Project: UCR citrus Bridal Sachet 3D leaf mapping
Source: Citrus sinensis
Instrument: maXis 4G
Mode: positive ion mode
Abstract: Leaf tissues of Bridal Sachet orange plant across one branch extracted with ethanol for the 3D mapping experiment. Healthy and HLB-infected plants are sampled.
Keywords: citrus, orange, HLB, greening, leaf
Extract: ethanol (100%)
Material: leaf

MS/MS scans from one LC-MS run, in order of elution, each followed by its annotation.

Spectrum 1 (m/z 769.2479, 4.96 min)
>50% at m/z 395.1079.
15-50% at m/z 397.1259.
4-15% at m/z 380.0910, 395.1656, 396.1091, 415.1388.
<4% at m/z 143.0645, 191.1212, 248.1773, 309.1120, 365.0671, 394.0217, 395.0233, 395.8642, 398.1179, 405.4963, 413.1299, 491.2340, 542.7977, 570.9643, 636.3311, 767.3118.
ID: No annotation.

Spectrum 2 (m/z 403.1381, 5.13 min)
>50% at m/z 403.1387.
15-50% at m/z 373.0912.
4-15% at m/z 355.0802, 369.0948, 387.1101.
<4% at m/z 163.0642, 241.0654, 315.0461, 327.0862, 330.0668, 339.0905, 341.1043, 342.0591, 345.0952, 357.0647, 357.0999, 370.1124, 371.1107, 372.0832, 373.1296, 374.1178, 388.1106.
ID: C21H23O8+; most likely C21H22O8 as [M+H]+. No structure assigned.
Chance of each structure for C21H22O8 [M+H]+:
Hexamethylquercetagetin, COc1ccc(-c2oc3cc(OC)c(OC)c(OC)c3c(=O)c2OC)cc1OC 16%
5,6,7-trimethoxy-4-(3,4,5-trimethoxyphenyl)chromen-2-one, COc1cc(-c2cc(=O)oc3cc(OC)c(OC)c(OC)c23)cc(OC)c1OC 5%
Bannamurpanisin, COc1cc(-c2cc(=O)c3c(OC)cc(OC)c(OC)c3o2)cc(OC)c1OC 4%
not listed 75%

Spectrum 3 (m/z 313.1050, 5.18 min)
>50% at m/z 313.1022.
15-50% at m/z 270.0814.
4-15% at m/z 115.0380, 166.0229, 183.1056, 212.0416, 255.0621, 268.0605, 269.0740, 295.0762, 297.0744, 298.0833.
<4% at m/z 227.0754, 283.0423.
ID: No annotation.
